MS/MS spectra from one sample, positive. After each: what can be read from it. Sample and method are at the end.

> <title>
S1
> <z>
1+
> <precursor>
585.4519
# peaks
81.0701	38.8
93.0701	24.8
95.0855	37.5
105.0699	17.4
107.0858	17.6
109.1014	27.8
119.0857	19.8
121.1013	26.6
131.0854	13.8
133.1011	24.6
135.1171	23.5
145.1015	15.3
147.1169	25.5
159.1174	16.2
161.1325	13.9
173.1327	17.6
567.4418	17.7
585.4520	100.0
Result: Fragments: 95.0855 C7H11+, 81.0701 C6H9+. Ion formula C37H61O5+; adduct and structure open. RT 9.1 min.

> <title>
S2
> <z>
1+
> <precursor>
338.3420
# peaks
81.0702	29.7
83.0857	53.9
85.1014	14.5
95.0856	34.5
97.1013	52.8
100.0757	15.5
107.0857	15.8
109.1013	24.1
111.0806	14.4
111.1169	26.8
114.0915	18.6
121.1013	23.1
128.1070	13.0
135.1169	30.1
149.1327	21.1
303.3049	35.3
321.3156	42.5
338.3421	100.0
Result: Fragment formulas: 97.1013 C7H13+, 83.0857 C6H11+. Ion C22H44NO+, likely [M+H]+ of C22H43NO; structure open. Likely class: Fatty Acyls. RT 9.1 min.

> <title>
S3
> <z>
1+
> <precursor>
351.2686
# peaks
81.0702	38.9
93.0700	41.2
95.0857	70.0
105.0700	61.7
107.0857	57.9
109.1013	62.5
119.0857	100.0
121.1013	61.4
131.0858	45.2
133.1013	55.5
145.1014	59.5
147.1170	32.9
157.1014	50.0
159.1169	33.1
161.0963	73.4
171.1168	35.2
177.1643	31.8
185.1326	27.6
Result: Peaks explained: 161.0963 C11H13O+, 121.1013 C9H13+, 119.0857 C9H11+, 109.1013 C8H13+, 105.0700 C8H9+, 95.0857 C7H11+. Ion formula C25H35O+; adduct and structure open. Likely class: Prenol lipids. RT 9.1 min.

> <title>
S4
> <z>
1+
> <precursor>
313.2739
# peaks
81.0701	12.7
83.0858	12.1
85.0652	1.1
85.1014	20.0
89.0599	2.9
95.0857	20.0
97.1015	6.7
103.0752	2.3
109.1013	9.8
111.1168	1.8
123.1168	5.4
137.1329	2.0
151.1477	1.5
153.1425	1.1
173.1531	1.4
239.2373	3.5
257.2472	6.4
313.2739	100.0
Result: Fragment formulas: 95.0857 C7H11+, 85.1014 C6H13+, 81.0701 C6H9+. Ion formula C19H37O3+; adduct and structure open. Likely class: Glycerolipids. RT 9.1 min.

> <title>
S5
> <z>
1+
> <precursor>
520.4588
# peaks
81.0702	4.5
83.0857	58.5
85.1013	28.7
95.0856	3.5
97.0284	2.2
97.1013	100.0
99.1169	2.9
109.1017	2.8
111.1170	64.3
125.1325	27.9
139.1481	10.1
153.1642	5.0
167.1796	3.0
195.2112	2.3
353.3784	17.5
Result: Assigned ions: 111.1170 C8H15+, 97.1013 C7H13+. Ion C29H62NO6+, likely [M+NH4]+ of C29H58O6; structure open. RT 9.1 min.

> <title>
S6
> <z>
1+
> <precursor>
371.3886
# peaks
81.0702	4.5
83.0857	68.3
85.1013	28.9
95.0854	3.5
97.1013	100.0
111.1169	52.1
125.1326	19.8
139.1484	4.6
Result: Assigned ions: 111.1169 C8H15+, 97.1013 C7H13+, 83.0857 C6H11+. Ion C24H51O2+, likely [M+H]+ of C24H50O2; structure open. Likely class: Fatty Acyls. RT 9.1 min.
Possible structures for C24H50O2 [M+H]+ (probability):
  tetracosane-1,14-diol, CCCCCCCCCCC(O)CCCCCCCCCCCCCO 0.12
  tetracosane-1,15-diol, CCCCCCCCCC(O)CCCCCCCCCCCCCCO 0.09
  tetracosane-1,12-diol, CCCCCCCCCCCCC(O)CCCCCCCCCCCO 0.08
  1,24-Tetracosanediol, OCCCCCCCCCCCCCCCCCCCCCCCCO 0.05
  CCCCCCCCCCCC(O)CCCCCCCCCCCCO (in silico) 0.04
  not listed 0.62

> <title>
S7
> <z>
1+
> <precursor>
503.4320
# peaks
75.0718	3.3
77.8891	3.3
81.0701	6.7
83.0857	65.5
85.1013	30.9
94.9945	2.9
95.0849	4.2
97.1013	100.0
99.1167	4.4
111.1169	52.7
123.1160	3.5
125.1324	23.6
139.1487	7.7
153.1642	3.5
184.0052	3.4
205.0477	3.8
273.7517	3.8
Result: Ion formula C29H59O6+; adduct and structure open. Another ion of the same compound would help confirm this. RT 9.2 min.

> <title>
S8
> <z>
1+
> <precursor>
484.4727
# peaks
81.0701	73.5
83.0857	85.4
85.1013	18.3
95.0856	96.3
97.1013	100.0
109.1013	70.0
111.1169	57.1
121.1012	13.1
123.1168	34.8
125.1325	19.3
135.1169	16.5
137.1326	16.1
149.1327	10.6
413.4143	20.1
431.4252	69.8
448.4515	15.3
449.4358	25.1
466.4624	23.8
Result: Peaks explained: 97.1013 C7H13+, 95.0856 C7H11+, 83.0857 C6H11+. Ion formula C30H62NO3+; adduct and structure open. Likely class: Fatty Acyls. RT 9.2 min.

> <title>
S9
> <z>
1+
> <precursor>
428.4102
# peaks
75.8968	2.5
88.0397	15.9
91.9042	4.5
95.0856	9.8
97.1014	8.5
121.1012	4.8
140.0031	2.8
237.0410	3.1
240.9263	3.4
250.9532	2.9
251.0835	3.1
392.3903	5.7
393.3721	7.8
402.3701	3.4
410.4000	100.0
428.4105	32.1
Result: Main product ions: 410.4000 C26H52NO2+, 393.3721 C26H49O2+, 392.3903 C26H50NO+, 97.1014 C7H13+, 95.0856 C7H11+, 88.0397 C3H6NO2+. Ion C26H54NO3+, likely [M+H]+ of C26H53NO3; structure open. RT 9.3 min.

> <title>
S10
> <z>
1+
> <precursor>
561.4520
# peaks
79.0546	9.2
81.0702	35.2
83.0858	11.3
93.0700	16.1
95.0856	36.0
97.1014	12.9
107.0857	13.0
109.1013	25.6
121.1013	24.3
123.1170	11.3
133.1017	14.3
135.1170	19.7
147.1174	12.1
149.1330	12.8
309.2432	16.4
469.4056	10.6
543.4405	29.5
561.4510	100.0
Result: Peaks explained: 543.4405 C35H59O4+, 135.1170 C10H15+, 121.1013 C9H13+, 109.1013 C8H13+, 95.0856 C7H11+, 81.0702 C6H9+. Ion formula C35H61O5+; adduct and structure open. Likely class: Glycerolipids. RT 9.4 min.

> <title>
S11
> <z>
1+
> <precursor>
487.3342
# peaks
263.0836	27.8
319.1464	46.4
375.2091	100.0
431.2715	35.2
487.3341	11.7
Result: Fragments: 431.2715 C26H40O3P+, 375.2091 C22H32O3P+, 319.1464 C18H24O3P+, 263.0836 C14H16O3P+. Ion C30H48O3P+, likely [M+H]+ of C30H47O3P; structure open. Likely class: Benzene and substituted derivatives. RT 9.4 min.
Possible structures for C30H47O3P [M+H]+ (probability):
  CCP(=O)(Oc1ccc(C(C)(C)C)cc1C(C)(C)C)Oc1ccc(C(C)(C)C)cc1C(C)(C)C (in silico) 0.08
  bis(2,4-ditert-butyl-6-methylphenyl) hydrogen phosphite, Cc1cc(C(C)(C)C)cc(C(C)(C)C)c1OP(O)Oc1c(C)cc(C(C)(C)C)cc1C(C)(C)C 0.06
  bis(2,4-ditert-butylphenyl) ethyl phosphite, CCOP(Oc1ccc(C(C)(C)C)cc1C(C)(C)C)Oc1ccc(C(C)(C)C)cc1C(C)(C)C 0.04
  bis(2,6-ditert-butyl-4-methylphenyl) hydrogen phosphite, Cc1cc(C(C)(C)C)c(OP(O)Oc2c(C(C)(C)C)cc(C)cc2C(C)(C)C)c(C(C)(C)C)c1 0.04
  not listed 0.78

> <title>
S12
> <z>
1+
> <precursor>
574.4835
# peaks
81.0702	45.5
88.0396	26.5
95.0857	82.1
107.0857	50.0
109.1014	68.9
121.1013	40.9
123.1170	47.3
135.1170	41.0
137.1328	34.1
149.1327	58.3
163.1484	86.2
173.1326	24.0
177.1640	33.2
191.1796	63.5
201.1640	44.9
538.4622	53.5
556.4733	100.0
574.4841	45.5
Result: Main product ions: 556.4733 C36H62NO3+, 163.1484 C12H19+, 109.1014 C8H13+, 95.0857 C7H11+. Ion C36H64NO4+, likely [M+H]+ of C36H63NO4; structure open. Likely class: Prenol lipids. RT 9.9 min.

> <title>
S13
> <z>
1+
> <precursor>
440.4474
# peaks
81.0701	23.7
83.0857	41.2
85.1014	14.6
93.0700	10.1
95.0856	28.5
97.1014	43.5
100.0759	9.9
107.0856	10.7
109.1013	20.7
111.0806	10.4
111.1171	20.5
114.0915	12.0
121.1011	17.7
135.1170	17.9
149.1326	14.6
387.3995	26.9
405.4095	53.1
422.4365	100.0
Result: Assigned ions: 422.4365 C28H56NO+, 405.4095 C28H53O+. Ion C28H58NO2+, likely [M+H]+ of C28H57NO2; structure open. Likely class: Fatty Acyls. RT 10.0 min.

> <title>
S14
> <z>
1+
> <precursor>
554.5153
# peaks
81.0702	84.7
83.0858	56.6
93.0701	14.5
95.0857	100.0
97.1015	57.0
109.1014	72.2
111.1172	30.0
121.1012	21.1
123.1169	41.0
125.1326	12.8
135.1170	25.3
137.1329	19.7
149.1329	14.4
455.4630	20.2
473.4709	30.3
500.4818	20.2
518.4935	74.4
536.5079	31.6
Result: Ion formula C34H68NO4+; adduct and structure open. RT 10.0 min.

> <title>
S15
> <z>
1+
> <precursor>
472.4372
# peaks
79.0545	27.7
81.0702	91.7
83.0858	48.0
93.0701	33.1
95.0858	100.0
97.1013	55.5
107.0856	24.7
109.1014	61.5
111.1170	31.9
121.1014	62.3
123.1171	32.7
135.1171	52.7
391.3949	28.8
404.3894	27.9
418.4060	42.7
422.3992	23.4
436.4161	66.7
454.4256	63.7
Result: Assigned ions: 436.4161 C28H54NO2+, 95.0858 C7H11+, 81.0702 C6H9+. Ion C28H58NO4+, likely [M+H]+ of C28H57NO4; structure open. RT 10.0 min.

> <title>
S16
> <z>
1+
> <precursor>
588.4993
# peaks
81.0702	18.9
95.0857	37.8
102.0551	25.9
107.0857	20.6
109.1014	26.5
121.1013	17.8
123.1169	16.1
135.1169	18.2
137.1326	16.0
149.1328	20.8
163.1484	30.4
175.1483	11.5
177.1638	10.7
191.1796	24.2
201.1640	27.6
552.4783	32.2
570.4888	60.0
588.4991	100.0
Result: Peaks explained: 570.4888 C37H64NO3+, 552.4783 C37H62NO2+, 163.1484 C12H19+, 95.0857 C7H11+. Ion C37H66NO4+, likely [M+H]+ of C37H65NO4; structure open. Likely class: Prenol lipids. RT 10.1 min.
Possible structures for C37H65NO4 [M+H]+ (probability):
  CC(=O)NCC(O)C(O)C(O)CCC(C)C1CCC2(C)C1CCC1(C)C2CCC2C3(C)CCCC(C)(C)C3CCC21C (in silico) 0.15
  CC(=O)OC(CN)C(O)C(O)CCC(C)C1CCC2(C)C1CCC1(C)C2CCC2C3(C)CCCC(C)(C)C3CCC21C 0.07
  not listed 0.78

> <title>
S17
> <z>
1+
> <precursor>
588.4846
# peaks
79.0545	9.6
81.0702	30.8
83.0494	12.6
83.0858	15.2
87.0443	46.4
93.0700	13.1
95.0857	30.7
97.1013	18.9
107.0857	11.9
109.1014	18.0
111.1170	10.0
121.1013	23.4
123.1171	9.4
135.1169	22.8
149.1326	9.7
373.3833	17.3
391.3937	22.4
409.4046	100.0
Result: Ion C33H66NO7+, likely [M+NH4]+ of C33H62O7; structure open. RT 10.3 min.

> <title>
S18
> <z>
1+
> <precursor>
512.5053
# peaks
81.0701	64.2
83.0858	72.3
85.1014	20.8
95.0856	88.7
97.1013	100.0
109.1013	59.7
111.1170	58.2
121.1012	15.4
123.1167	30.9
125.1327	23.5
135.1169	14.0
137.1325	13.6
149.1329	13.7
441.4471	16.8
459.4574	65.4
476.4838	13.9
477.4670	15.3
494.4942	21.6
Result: Main product ions: 459.4574 C32H59O+, 109.1013 C8H13+, 97.1013 C7H13+, 95.0856 C7H11+, 83.0858 C6H11+, 81.0701 C6H9+. Best ion formula, uncertain: C32H66NO3+. RT 10.3 min.

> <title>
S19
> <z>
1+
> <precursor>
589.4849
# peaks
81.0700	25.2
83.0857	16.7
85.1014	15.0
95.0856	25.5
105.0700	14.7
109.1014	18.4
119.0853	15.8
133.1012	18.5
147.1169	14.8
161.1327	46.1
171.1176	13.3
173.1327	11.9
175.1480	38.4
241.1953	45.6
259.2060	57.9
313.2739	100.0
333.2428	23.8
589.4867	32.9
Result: Assigned ions: 313.2739 C19H37O3+, 259.2060 C18H27O+, 241.1953 C18H25+, 161.1327 C12H17+. Ion C37H65O5+, likely [M+H]+ of C37H64O5; structure open. Likely class: Glycerolipids. RT 10.3 min.

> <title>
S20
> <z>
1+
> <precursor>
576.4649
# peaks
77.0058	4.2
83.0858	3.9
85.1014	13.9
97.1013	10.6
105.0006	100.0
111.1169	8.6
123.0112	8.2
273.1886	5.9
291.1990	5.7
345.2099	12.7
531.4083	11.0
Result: Peaks explained: 531.4083 C30H59O5S+, 105.0006 C3H5O2S+, 97.1013 C7H13+, 85.1014 C6H13+. Ion C32H66NO5S+, likely [M+NH4]+ of C32H62O5S; structure open. Likely class: Carboxylic acids and derivatives. RT 10.4 min.

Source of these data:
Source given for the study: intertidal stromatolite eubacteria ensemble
Instrument: Q Exactive
Preparation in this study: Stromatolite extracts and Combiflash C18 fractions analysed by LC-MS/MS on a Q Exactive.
Setting: intertidal pool
Dataset: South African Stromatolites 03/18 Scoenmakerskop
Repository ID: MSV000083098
